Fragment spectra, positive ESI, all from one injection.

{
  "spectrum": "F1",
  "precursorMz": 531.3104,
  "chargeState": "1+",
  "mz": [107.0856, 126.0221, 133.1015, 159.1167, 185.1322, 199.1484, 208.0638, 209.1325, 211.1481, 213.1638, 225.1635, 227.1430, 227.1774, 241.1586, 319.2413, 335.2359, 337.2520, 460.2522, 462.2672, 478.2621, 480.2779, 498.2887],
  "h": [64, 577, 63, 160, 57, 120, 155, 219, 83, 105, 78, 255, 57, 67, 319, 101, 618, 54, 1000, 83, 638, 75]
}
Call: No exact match. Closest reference: Taurocholic acid, CC(CCC(=O)NCCS(=O)(=O)O)C1CCC2C3C(O)CC4CC(O)CCC4(C)C3CC(O)C12C ([M+NH4]+ 533.3255), shifted by -2.0157 (-H2). Formula C26H43NO7S, [M+NH4]+. The link is tentative. Retention 3.6 min.

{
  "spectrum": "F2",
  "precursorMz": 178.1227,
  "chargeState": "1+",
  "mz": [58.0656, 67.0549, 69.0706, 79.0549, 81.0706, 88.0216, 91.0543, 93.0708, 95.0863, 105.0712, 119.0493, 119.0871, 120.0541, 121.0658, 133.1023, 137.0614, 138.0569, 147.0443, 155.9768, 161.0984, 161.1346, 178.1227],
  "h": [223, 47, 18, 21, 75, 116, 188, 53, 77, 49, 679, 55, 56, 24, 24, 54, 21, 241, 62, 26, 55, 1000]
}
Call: Composition C11H16NO+; not identified further. Retention 3.6 min.
Possible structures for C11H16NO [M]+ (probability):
- (2-formylphenyl)methyl-trimethylazanium, C[N+](C)(C)Cc1ccccc1C=O (0.16)
- trimethyl(phenacyl)azanium, C[N+](C)(C)CC(=O)c1ccccc1 (0.09)
- (3-formylphenyl)methyl-trimethylazanium, C[N+](C)(C)Cc1cccc(C=O)c1 (0.06)
- not listed (0.69)

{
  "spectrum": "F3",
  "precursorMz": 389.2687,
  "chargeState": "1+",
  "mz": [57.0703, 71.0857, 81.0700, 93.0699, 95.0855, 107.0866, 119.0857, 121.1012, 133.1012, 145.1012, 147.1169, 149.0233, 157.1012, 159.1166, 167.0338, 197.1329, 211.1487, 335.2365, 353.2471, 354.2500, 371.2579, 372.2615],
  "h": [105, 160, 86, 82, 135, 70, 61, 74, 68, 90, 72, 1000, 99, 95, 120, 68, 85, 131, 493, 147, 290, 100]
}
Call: Assigned ions: 371.2579 C24H35O3+, 353.2471 C24H33O2+, 335.2365 C24H31O+, 149.0233 C8H5O3+, 95.0855 C7H11+, 71.0857 C5H11+. Composition C24H37O4+; not identified further. Retention 3.4 min.

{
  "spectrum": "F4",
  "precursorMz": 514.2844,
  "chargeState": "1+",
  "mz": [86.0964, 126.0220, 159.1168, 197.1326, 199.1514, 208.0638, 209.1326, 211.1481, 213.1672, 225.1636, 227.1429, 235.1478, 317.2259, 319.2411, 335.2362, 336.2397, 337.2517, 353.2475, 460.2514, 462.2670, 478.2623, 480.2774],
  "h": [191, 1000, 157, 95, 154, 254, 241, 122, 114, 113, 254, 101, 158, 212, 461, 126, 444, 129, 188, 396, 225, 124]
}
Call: Composition C26H44NO7S+; not identified further. Likely class: Steroids and steroid derivatives. Retention 3.2 min.

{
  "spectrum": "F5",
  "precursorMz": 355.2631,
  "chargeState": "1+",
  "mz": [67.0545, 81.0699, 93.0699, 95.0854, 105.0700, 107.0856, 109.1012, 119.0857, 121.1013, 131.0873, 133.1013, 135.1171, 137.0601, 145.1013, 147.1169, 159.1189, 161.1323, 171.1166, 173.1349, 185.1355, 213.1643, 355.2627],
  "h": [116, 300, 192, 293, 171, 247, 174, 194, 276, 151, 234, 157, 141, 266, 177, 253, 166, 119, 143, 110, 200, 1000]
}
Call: Composition C24H35O2+; not identified further. Likely class: Steroids and steroid derivatives. Retention 3.6 min.

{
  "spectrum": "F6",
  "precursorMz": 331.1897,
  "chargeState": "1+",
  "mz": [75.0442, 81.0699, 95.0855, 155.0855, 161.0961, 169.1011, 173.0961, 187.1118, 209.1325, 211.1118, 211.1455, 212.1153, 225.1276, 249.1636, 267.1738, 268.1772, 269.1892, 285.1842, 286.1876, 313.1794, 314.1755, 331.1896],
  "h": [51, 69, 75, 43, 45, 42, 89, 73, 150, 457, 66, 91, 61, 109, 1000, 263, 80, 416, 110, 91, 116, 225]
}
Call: Composition C20H27O4+; not identified further. Likely class: Prenol lipids. Retention 3.5 min.

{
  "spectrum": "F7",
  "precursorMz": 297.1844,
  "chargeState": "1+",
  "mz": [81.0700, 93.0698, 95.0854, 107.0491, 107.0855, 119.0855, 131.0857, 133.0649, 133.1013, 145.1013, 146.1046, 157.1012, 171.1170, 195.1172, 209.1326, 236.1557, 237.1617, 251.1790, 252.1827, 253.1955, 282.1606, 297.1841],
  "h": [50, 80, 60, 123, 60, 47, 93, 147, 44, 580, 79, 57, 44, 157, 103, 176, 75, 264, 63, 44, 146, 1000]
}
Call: Composition C20H25O2+; not identified further. Retention 3.8 min.

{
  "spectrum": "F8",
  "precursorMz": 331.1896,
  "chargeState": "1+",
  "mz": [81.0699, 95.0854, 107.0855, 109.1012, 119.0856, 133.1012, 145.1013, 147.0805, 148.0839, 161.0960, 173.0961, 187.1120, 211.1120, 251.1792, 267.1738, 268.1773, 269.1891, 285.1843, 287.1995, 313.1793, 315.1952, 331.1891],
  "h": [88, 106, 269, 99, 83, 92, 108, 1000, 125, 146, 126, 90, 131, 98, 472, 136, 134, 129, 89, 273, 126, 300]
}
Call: Assigned ions: 313.1793 C20H25O3+, 267.1738 C19H23O+, 147.0805 C10H11O+, 107.0855 C8H11+. Composition C20H27O4+; not identified further. Retention 3.1 min.

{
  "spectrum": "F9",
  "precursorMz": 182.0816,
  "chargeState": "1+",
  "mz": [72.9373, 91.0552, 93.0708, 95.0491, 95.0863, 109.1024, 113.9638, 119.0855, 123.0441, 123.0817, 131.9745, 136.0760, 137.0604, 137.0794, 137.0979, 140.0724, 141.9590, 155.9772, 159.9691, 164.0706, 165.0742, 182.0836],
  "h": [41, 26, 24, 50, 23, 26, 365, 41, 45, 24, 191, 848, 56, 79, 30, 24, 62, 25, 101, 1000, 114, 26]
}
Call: Ion C9H12NO3+, likely [M+H]+ of C9H11NO3; structure open. Retention 2.4 min.

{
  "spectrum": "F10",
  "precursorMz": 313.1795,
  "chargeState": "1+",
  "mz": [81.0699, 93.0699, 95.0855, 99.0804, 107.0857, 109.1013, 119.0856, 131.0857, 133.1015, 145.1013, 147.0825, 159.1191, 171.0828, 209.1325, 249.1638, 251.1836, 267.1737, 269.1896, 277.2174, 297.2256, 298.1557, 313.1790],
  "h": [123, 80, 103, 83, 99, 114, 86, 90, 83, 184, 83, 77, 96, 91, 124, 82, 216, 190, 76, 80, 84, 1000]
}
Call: Composition C20H25O3+; not identified further. Retention 3.7 min.

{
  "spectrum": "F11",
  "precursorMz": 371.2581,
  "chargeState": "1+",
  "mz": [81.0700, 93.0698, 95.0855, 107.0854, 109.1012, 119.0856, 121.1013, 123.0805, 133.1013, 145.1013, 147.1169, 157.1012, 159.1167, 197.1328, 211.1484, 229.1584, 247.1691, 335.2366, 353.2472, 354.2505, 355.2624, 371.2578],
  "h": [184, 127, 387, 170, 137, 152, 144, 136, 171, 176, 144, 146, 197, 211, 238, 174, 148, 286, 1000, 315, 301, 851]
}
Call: Fragments: 353.2472 C24H33O2+, 335.2366 C24H31O+, 211.1484 C16H19+, 95.0855 C7H11+. Ion C24H35O3+, likely [M+H-2H2O]+ of C24H38O5; structure open. Retention 3.6 min.
Possible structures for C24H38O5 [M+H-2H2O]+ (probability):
- 3-Dehydrocholic acid, CC(CCC(=O)O)C1CCC2C3C(O)CC4CC(=O)CCC4(C)C3CC(O)C12C (0.30)
- not listed (0.70)

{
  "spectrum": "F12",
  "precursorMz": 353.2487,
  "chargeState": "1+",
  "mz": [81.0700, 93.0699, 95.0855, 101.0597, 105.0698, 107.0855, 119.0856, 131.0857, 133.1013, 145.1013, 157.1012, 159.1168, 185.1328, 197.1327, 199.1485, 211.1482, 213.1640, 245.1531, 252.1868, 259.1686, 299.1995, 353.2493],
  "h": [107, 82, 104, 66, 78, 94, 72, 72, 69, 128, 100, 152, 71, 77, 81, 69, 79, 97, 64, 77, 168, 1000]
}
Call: Tentative composition C24H33O2+. May be an in-source fragment. Retention 3.9 min.

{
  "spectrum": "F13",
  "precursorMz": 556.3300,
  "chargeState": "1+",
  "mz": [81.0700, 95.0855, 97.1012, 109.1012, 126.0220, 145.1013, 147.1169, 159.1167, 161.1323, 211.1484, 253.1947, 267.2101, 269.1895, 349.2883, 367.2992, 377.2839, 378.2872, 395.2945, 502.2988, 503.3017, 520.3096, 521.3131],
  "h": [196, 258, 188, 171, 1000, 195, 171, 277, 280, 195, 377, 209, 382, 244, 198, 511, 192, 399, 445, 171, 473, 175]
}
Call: Ion C29H50NO7S+, likely [M+H]+ of C29H49NO7S; structure open. Retention 3.9 min.

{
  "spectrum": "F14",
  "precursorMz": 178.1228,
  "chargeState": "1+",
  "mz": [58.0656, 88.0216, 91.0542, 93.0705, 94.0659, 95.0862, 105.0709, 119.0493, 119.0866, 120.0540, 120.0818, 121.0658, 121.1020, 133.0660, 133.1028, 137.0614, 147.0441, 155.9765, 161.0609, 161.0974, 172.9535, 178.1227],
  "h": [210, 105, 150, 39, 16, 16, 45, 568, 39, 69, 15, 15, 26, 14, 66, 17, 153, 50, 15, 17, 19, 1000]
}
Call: Composition C11H16NO+; not identified further. Retention 3.0 min.
Possible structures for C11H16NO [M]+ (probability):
- (2-formylphenyl)methyl-trimethylazanium, C[N+](C)(C)Cc1ccccc1C=O (0.16)
- trimethyl(phenacyl)azanium, C[N+](C)(C)CC(=O)c1ccccc1 (0.09)
- (3-formylphenyl)methyl-trimethylazanium, C[N+](C)(C)Cc1cccc(C=O)c1 (0.06)
- not listed (0.69)

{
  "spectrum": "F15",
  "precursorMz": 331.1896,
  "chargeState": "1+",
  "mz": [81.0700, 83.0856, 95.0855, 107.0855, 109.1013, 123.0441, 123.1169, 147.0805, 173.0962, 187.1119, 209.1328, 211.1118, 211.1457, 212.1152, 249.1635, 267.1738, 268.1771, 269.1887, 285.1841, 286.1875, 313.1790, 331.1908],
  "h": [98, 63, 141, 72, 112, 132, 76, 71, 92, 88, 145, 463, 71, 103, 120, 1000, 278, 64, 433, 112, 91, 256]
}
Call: Fragments: 285.1841 C19H25O2+, 267.1738 C19H23O+, 211.1118 C15H15O+, 209.1328 C16H17+, 123.0441 C7H7O2+, 95.0855 C7H11+. Composition C20H27O4+; not identified further. Likely class: Prenol lipids. Retention 3.3 min.

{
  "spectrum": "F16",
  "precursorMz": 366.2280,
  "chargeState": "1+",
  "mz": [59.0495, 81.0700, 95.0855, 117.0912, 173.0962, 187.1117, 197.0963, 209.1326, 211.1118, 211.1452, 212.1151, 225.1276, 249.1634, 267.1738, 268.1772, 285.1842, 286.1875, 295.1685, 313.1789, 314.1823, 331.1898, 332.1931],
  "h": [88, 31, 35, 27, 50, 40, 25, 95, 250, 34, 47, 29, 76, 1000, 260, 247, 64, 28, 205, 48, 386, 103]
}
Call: Ion C20H32NO5+, likely [M+NH4]+ of C20H28O5; structure open. Retention 3.3 min.

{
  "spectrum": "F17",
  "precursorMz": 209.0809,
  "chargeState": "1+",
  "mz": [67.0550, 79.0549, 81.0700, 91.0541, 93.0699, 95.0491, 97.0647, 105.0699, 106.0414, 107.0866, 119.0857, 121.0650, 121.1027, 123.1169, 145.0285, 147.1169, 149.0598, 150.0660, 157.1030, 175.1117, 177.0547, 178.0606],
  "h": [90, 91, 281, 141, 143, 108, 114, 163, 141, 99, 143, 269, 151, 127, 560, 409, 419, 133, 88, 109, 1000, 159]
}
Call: Composition C11H13O4+; not identified further. Retention 3.5 min.
Possible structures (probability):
- Genipin, COC(=O)C1=COC(O)C2C(CO)=CCC12 as [M+H-H2O]+ (0.15)
- dimethyl cyclohepta-2,4,6-triene-1,2-dicarboxylate, COC(=O)C1=CC=CC=CC1C(=O)OC as [M+H]+ (0.05)
- COC(=O)C1=COC(O)C2C(OC)=CCC12 as [M+H-H2O]+ (0.05)
- not listed (0.75)

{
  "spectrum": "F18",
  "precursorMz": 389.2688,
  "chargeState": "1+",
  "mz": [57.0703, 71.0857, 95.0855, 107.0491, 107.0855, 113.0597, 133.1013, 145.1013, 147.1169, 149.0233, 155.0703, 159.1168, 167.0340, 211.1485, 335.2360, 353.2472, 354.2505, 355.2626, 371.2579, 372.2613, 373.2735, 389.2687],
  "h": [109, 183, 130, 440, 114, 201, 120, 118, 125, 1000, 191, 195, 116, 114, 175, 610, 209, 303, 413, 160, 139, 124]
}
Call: Composition C24H37O4+; not identified further. Retention 3.8 min.

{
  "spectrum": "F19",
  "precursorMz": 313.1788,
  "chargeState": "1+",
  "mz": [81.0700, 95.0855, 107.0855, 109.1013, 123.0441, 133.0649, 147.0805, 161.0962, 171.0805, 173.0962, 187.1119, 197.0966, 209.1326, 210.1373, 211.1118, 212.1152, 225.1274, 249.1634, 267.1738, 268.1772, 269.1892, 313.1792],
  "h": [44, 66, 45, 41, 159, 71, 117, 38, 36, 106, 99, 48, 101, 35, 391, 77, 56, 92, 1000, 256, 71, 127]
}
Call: Assigned ions: 267.1738 C19H23O+, 211.1118 C15H15O+. Composition C20H25O3+; not identified further. Retention 3.3 min.

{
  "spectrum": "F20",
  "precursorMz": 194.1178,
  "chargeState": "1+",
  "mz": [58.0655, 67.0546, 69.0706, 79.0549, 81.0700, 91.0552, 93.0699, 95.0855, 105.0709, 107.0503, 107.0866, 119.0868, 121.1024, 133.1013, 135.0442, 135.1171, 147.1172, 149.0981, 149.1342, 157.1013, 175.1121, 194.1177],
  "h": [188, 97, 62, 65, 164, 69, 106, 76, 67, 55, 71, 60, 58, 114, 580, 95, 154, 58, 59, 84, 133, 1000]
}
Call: Fragment formulas: 135.0442 C8H7O2+, 81.0700 C6H9+, 58.0655 C3H8N+. Composition C11H16NO2+; not identified further. Retention 3.6 min.

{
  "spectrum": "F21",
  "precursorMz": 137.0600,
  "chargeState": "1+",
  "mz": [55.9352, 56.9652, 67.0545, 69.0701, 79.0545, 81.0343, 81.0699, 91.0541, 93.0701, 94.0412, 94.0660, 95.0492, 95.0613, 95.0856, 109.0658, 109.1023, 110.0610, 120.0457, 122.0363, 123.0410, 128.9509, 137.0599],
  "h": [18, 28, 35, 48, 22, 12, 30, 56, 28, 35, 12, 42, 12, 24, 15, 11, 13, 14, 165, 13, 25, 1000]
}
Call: Fragment formulas: 95.0492 C6H7O+, 91.0541 C7H7+, 81.0699 C6H9+, 67.0545 C5H7+. Composition C8H9O2+; not identified further. Retention 3.0 min.

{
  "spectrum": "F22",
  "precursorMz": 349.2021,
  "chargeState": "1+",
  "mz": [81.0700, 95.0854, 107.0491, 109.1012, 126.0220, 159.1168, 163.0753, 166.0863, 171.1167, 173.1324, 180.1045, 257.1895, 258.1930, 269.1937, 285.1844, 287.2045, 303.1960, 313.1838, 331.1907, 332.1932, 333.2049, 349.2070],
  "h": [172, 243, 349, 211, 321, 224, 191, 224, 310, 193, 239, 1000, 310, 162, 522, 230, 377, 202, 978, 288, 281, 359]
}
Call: Ion C20H29O5+, likely [M+H]+ of C20H28O5; structure open. Retention 3.7 min.
Possible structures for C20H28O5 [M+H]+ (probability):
- Gibberellin A14, C=C1CC23CC1CCC2C1(C)CCC(O)C(C)(C(=O)O)C1C3C(=O)O (0.24)
- not listed (0.76)

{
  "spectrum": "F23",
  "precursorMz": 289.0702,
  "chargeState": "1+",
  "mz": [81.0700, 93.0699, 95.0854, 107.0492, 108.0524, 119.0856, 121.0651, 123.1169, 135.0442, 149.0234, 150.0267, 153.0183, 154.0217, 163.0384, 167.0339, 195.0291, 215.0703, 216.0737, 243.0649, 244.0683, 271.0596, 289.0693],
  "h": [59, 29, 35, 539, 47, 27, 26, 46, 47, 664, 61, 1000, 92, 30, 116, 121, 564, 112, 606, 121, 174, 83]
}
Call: C15H12O6, seen as [M+H]+. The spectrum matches Dihydrokaempferol, C1(c2ccc(O)cc2)Oc2cc(O)cc(O)c2C(=O)C1O (MSI level 2). Retention 3.0 min.

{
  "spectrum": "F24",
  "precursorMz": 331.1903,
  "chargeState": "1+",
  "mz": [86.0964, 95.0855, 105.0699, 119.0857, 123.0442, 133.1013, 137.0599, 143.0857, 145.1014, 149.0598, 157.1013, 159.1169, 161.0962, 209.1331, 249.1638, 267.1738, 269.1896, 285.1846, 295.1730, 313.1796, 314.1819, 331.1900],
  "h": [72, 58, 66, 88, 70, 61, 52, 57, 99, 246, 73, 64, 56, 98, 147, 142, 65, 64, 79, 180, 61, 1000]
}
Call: Main product ions: 313.1796 C20H25O3+, 149.0598 C9H9O2+. Precursor ion composition C20H27O4+; no structure assigned. Retention 2.6 min.

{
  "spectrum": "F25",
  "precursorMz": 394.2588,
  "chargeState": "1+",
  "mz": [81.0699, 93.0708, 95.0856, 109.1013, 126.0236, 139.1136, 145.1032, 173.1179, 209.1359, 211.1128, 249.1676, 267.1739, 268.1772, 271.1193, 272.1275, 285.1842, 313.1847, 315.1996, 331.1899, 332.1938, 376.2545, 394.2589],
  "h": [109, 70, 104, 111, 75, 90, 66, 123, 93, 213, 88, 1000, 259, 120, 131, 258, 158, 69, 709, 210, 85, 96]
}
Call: Composition C22H36NO5+; not identified further. Likely class: Prenol lipids. Retention 3.5 min.

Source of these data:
Source: Mus musculus
MS platform: Q-Exactive
Preparation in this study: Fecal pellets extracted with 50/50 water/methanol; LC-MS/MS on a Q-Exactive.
Run details: dose: 4 weeks; treatment: intermittent hypoxia (IHH); cage: 9; latitude and longitude as deposited: 32.84 N, 117.26 W; setting: In chamber; material: feces; extract: 50/50 water/methanol; time: collection 9; genotype: LDLR knockout; medium: high-fat diet
Project: Mouse Fecal Metabolites
Tags: Mouse, Fecal, Feces
Accession: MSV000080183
